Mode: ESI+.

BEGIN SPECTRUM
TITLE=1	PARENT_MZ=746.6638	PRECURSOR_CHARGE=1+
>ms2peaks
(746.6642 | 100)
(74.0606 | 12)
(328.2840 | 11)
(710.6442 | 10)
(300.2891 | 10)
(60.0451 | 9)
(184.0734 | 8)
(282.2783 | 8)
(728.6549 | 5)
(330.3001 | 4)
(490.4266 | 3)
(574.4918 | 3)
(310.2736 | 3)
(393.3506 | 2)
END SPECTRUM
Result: Precursor ion composition C47H88NO5+; no structure assigned. Retention 8.4 min.
Peak formulas, by exact mass: m/z 746.6642 C47H88NO5+ (precursor); m/z 728.6549 C47H86NO4+ (loss of H2O); m/z 710.6442 C47H84NO3+ (loss of 2 H2O); m/z 490.4266 C31H56NO3+; m/z 393.3506 C29H45+; m/z 330.3001 C19H40NO3+; m/z 328.2840 C19H38NO3+; m/z 310.2736 C19H36NO2+; m/z 300.2891 C18H38NO2+; m/z 282.2783 C18H36NO+; m/z 184.0734 C9H12O4+•; m/z 74.0606 C3H8NO+; m/z 60.0451 C2H6NO+

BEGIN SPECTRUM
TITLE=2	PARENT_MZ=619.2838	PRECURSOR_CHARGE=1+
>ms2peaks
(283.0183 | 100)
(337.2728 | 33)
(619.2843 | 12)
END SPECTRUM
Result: [M+Na]+ of LPI 18:2, C27H49O12P. Estimated probability 0.91. Retention 7.5 min.
Peak formulas, by exact mass: m/z 619.2843 C27H49NaO12P+ (precursor); m/z 283.0183 C6H13NaO9P+

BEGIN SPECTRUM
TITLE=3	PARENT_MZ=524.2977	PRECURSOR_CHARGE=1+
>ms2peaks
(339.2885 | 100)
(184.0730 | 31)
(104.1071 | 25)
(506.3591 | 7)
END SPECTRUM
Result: [M+H]+ of LPS 18:1, C24H46NO9P. Estimated probability 0.96. Retention 7.4 min.
Peak formulas, by exact mass: m/z 339.2885 C21H39O3+; m/z 184.0730 C5H15NO4P+; m/z 104.1071 C5H14NO+

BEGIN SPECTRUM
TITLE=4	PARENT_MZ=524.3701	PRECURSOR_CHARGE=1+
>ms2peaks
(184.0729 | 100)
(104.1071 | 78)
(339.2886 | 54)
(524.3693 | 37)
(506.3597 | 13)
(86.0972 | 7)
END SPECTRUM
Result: Lipid: LPC 18:0 (C26H54NO7P, [M+H]+). Retention 7.4 min.
Peak formulas, by exact mass: m/z 524.3693 C26H55NO7P+ (precursor); m/z 506.3597 C26H53NO6P+ (loss of H2O); m/z 339.2886 C21H39O3+; m/z 184.0729 C5H15NO4P+; m/z 104.1071 C5H14NO+; m/z 86.0972 C5H12N+

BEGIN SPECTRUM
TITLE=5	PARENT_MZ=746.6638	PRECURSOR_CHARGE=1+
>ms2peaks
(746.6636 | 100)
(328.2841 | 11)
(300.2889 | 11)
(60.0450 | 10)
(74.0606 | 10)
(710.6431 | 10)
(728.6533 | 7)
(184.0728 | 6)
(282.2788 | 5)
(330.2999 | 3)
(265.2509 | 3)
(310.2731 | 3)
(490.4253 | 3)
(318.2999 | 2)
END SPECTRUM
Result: Precursor ion composition C47H88NO5+; no structure assigned. Retention 8.4 min.
Peak formulas, by exact mass: m/z 746.6636 C47H88NO5+ (precursor); m/z 728.6533 C47H86NO4+ (loss of H2O); m/z 710.6431 C47H84NO3+ (loss of 2 H2O); m/z 490.4253 C31H56NO3+; m/z 330.2999 C19H40NO3+; m/z 328.2841 C19H38NO3+; m/z 318.2999 C18H40NO3+; m/z 310.2731 C19H36NO2+; m/z 300.2889 C18H38NO2+; m/z 282.2788 C18H36NO+; m/z 184.0728 C9H12O4+•; m/z 74.0606 C3H8NO+; m/z 60.0450 C2H6NO+

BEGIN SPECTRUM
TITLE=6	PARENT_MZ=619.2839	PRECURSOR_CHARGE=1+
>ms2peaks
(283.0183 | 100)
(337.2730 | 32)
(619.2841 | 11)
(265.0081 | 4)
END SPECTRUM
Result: [M+Na]+ of LPI 18:2, C27H49O12P. Estimated probability 0.91. Retention 7.5 min.
Peak formulas, by exact mass: m/z 619.2841 C27H49NaO12P+ (precursor); m/z 283.0183 C6H13NaO9P+; m/z 265.0081 C6H11NaO8P+

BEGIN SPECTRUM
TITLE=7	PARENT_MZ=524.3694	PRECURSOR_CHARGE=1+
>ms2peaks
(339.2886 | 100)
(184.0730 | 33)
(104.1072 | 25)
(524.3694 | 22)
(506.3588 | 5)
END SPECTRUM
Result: Fragments are those of a lysophosphatidylcholine. Mass fits LPC 18:0, C26H54NO7P, as [M+H]+. Branching and the place of the chain on the backbone are not determined. Retention 7.4 min.
Peak formulas, by exact mass: m/z 524.3694 C26H55NO7P+ (precursor); m/z 506.3588 C26H53NO6P+ (loss of H2O); m/z 339.2886 C21H39O3+; m/z 184.0730 C5H15NO4P+; m/z 104.1072 C5H14NO+

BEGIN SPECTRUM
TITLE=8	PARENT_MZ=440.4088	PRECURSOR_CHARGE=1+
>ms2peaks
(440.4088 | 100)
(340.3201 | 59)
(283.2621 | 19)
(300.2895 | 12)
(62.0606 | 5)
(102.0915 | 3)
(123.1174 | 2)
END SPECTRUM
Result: Likely formula C27H53NO3 ([M+H]+, ion C27H54NO3+). Class: Fatty Acyls. Estimated probability 0.96. Retention 7.5 min.
Peak formulas, by exact mass: m/z 440.4088 C27H54NO3+ (precursor); m/z 340.3201 C21H42NO2+; m/z 300.2895 C18H38NO2+; m/z 283.2621 C18H35O2+; m/z 123.1174 C9H15+; m/z 102.0915 C5H12NO+; m/z 62.0606 C2H8NO+
Structure candidates for C27H53NO3 [M+H]+, most likely first: 20% CCCCCCCCCCCCCCCC(=O)OCCN1C(C)(C)CC(O)CC1(C)C (in silico); 80% other

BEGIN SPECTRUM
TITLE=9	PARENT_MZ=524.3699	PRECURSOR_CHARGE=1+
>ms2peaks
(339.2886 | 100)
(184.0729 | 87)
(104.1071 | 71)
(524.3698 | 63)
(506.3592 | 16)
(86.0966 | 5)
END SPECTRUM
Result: Fragments are those of a lysophosphatidylcholine. Mass fits LPC 18:0, C26H54NO7P, as [M+H]+. The spectrum gives chain length, not branching or attachment site. Retention 7.4 min.
Peak formulas, by exact mass: m/z 524.3698 C26H55NO7P+ (precursor); m/z 506.3592 C26H53NO6P+ (loss of H2O); m/z 339.2886 C21H39O3+; m/z 184.0729 C5H15NO4P+; m/z 104.1071 C5H14NO+; m/z 86.0966 C5H12N+

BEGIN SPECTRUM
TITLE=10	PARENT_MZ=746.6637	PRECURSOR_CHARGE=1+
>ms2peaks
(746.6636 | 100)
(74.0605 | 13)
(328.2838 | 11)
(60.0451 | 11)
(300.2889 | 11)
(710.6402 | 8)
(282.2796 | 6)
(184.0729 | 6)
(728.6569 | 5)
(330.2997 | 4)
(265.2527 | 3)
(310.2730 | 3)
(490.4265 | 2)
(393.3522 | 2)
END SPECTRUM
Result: Level 4: C47H88NO5+. Retention 8.3 min.
Peak formulas, by exact mass: m/z 746.6636 C47H88NO5+ (precursor); m/z 728.6569 C47H86NO4+ (loss of H2O); m/z 490.4265 C31H56NO3+; m/z 393.3522 C29H45+; m/z 330.2997 C19H40NO3+; m/z 328.2838 C19H38NO3+; m/z 310.2730 C19H36NO2+; m/z 300.2889 C18H38NO2+; m/z 282.2796 C18H36NO+; m/z 265.2527 C18H33O+; m/z 184.0729 C9H12O4+•; m/z 74.0605 C3H8NO+; m/z 60.0451 C2H6NO+

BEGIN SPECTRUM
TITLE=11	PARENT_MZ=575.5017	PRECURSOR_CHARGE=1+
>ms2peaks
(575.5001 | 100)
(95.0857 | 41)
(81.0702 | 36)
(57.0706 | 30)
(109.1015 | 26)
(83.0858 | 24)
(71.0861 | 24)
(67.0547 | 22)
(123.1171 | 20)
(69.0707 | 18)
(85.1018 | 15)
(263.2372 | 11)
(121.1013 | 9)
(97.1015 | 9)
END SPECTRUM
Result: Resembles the [M+H-H2O]+ spectrum of DG 34:1 (m/z 577.5190); the precursor differs by -H2. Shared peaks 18, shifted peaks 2. Ion formula C37H67O4+. The formula is firmer than the structure. Retention 7.4 min.
Peak formulas, by exact mass: m/z 575.5001 C37H67O4+ (precursor); m/z 263.2372 C18H31O+; m/z 123.1171 C9H15+; m/z 121.1013 C9H13+; m/z 109.1015 C8H13+; m/z 97.1015 C7H13+; m/z 95.0857 C7H11+; m/z 85.1018 C6H13+; m/z 83.0858 C6H11+; m/z 81.0702 C6H9+; m/z 71.0861 C5H11+; m/z 69.0707 C5H9+; m/z 67.0547 C5H7+; m/z 57.0706 C4H9+

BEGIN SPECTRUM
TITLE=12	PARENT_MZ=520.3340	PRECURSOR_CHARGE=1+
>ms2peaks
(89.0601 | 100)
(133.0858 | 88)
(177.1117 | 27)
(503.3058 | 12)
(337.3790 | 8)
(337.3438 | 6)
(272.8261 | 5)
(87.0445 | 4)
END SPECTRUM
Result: [M+NH4]+, C22H46O12, OCCOCCOCCOCCOCCOCCOCCOCCOCCOCCOCCO, undecaethylene glycol [level 2]. Retention 4.1 min.
Peak formulas, by exact mass: m/z 503.3058 C22H47O12+ (loss of NH3); m/z 177.1117 C8H17O4+ from *CCOCCOCCOCCO; m/z 133.0858 C6H13O3+ from *CCOCCOCCO; m/z 89.0601 C4H9O2+ from *CCOCCO; m/z 87.0445 C4H7O2+

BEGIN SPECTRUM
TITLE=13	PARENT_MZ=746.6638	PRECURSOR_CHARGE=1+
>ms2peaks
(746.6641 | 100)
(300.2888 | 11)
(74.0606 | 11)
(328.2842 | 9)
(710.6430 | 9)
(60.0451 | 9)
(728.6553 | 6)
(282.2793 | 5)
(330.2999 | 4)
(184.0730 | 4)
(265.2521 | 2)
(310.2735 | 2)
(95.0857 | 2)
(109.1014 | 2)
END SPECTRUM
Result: Level 4: C47H88NO5+. Retention 8.4 min.
Peak formulas, by exact mass: m/z 746.6641 C47H88NO5+ (precursor); m/z 728.6553 C47H86NO4+ (loss of H2O); m/z 710.6430 C47H84NO3+ (loss of 2 H2O); m/z 330.2999 C19H40NO3+; m/z 328.2842 C19H38NO3+; m/z 310.2735 C19H36NO2+; m/z 300.2888 C18H38NO2+; m/z 282.2793 C18H36NO+; m/z 265.2521 C18H33O+; m/z 184.0730 C9H12O4+•; m/z 109.1014 C8H13+; m/z 95.0857 C7H11+; m/z 74.0606 C3H8NO+; m/z 60.0451 C2H6NO+

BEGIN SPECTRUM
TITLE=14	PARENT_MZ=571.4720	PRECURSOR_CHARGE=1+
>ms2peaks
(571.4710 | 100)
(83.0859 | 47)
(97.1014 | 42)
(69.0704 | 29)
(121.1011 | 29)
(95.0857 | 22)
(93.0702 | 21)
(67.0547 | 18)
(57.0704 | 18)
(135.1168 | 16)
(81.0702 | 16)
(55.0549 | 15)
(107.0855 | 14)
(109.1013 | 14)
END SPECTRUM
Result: Composition C37H63O4+; not identified further. Estimated probability 0.99. Retention 8.5 min.
Peak formulas, by exact mass: m/z 571.4710 C37H63O4+ (precursor); m/z 135.1168 C10H15+; m/z 121.1011 C9H13+; m/z 109.1013 C8H13+; m/z 107.0855 C8H11+; m/z 97.1014 C7H13+; m/z 95.0857 C7H11+; m/z 93.0702 C7H9+; m/z 83.0859 C6H11+; m/z 81.0702 C6H9+; m/z 69.0704 C5H9+; m/z 67.0547 C5H7+; m/z 57.0704 C4H9+; m/z 55.0549 C4H7+

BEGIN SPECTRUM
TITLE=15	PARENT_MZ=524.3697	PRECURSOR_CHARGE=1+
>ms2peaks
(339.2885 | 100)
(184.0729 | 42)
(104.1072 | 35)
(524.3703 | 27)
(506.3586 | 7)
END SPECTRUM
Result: LPC 18:0, C26H54NO7P, [M+H]+; lysophosphatidylcholine by its class-specific fragments. Retention 7.4 min.
Peak formulas, by exact mass: m/z 524.3703 C26H55NO7P+ (precursor); m/z 506.3586 C26H53NO6P+ (loss of H2O); m/z 339.2885 C21H39O3+; m/z 184.0729 C5H15NO4P+; m/z 104.1072 C5H14NO+

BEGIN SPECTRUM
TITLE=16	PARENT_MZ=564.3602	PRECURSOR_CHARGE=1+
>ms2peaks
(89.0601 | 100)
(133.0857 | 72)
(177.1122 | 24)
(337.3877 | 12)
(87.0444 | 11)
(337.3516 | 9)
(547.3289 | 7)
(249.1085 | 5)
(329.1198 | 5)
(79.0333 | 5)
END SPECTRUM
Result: C24H50O13, seen as [M+NH4]+; assigned to dodecaethylene glycol, OCCOCCOCCOCCOCCOCCOCCOCCOCCOCCOCCOCCO. Estimated probability 0.96. Retention 4.2 min.
Peak formulas, by exact mass: m/z 177.1122 C8H17O4+ from *CCOCCOCCOCCO; m/z 133.0857 C6H13O3+ from *CCOCCOCCO; m/z 89.0601 C4H9O2+ from *CCOCCO; m/z 87.0444 C4H7O2+
Structure candidates for C24H50O13 [M+NH4]+, most likely first: 96% dodecaethylene glycol, OCCOCCOCCOCCOCCOCCOCCOCCOCCOCCOCCOCCO; 4% other

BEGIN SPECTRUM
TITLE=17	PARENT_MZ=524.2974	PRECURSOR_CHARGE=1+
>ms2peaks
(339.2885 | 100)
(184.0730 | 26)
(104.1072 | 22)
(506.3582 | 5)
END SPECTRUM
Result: [M+H]+ of LPS 18:1, C24H46NO9P. Estimated probability 0.96. Retention 7.5 min.
Peak formulas, by exact mass: m/z 339.2885 C21H39O3+; m/z 184.0730 C5H15NO4P+; m/z 104.1072 C5H14NO+

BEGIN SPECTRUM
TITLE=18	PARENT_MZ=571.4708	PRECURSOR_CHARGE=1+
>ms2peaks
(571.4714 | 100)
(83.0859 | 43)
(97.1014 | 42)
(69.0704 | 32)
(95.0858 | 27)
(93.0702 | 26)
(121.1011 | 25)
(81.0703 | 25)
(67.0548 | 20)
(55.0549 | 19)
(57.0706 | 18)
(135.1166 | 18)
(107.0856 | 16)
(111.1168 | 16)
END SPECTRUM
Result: Composition C37H63O4+; not identified further. Class: Glycerolipids. Estimated probability 0.99. Retention 7.5 min.
Peak formulas, by exact mass: m/z 571.4714 C37H63O4+ (precursor); m/z 135.1166 C10H15+; m/z 121.1011 C9H13+; m/z 111.1168 C8H15+; m/z 107.0856 C8H11+; m/z 97.1014 C7H13+; m/z 95.0858 C7H11+; m/z 93.0702 C7H9+; m/z 83.0859 C6H11+; m/z 81.0703 C6H9+; m/z 69.0704 C5H9+; m/z 67.0548 C5H7+; m/z 57.0706 C4H9+; m/z 55.0549 C4H7+

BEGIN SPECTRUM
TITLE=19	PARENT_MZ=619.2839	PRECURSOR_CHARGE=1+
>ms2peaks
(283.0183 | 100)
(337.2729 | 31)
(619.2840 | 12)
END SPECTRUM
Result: [M+Na]+ of LPI 18:2, C27H49O12P. Estimated probability 0.91. Retention 7.6 min.
Peak formulas, by exact mass: m/z 619.2840 C27H49NaO12P+ (precursor); m/z 283.0183 C6H13NaO9P+

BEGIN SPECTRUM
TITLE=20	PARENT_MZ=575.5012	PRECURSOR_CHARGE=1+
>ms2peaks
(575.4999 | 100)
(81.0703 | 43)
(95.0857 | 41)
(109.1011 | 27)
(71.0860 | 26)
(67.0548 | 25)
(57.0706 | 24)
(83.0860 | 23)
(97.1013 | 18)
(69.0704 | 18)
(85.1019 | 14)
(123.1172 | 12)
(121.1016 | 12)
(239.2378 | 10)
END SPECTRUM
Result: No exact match. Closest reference: DG 34:1 ([M+H-H2O]+ 577.5190), shifted by -2.0157 (-H2). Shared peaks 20, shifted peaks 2. That gives C37H67O4+. The formula is firmer than the structure. Retention 7.5 min.
Peak formulas, by exact mass: m/z 575.4999 C37H67O4+ (precursor); m/z 239.2378 C16H31O+; m/z 123.1172 C9H15+; m/z 121.1016 C9H13+; m/z 109.1011 C8H13+; m/z 97.1013 C7H13+; m/z 95.0857 C7H11+; m/z 85.1019 C6H13+; m/z 83.0860 C6H11+; m/z 81.0703 C6H9+; m/z 71.0860 C5H11+; m/z 69.0704 C5H9+; m/z 67.0548 C5H7+; m/z 57.0706 C4H9+

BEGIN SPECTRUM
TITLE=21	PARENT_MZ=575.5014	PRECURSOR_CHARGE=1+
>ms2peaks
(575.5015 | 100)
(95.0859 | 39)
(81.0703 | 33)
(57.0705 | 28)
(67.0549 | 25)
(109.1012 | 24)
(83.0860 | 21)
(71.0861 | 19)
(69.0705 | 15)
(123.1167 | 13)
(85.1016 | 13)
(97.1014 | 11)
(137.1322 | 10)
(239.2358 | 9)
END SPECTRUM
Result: Likely formula C37H68O5 ([M+H-H2O]+, ion C37H67O4+). Class: Glycerolipids. Estimated probability 0.93. Retention 7.4 min.
Peak formulas, by exact mass: m/z 575.5015 C37H67O4+ (precursor); m/z 137.1322 C10H17+; m/z 123.1167 C9H15+; m/z 109.1012 C8H13+; m/z 97.1014 C7H13+; m/z 95.0859 C7H11+; m/z 85.1016 C6H13+; m/z 83.0860 C6H11+; m/z 81.0703 C6H9+; m/z 71.0861 C5H11+; m/z 69.0705 C5H9+; m/z 67.0549 C5H7+; m/z 57.0705 C4H9+

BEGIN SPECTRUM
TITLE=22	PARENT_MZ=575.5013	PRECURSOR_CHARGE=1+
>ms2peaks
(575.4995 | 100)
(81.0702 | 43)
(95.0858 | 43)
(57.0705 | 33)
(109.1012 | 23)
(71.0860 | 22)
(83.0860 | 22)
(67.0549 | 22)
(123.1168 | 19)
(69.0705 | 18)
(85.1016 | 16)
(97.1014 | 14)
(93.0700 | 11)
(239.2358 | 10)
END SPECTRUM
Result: Level 4: C37H67O4+. Retention 7.4 min.
Peak formulas, by exact mass: m/z 575.4995 C37H67O4+ (precursor); m/z 123.1168 C9H15+; m/z 109.1012 C8H13+; m/z 97.1014 C7H13+; m/z 95.0858 C7H11+; m/z 93.0700 C7H9+; m/z 85.1016 C6H13+; m/z 83.0860 C6H11+; m/z 81.0702 C6H9+; m/z 71.0860 C5H11+; m/z 69.0705 C5H9+; m/z 67.0549 C5H7+; m/z 57.0705 C4H9+

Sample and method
Organism or sample type: Trachycarpus fortunei
Acquired on: Orbitrap Fusion
Study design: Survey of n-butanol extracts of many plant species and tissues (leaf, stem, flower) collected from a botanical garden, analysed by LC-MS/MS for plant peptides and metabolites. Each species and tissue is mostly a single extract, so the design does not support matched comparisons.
Material: stem
Setting: botanical garden, adult live plants
Project: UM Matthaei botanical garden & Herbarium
Tags: Plant peptides
Accession: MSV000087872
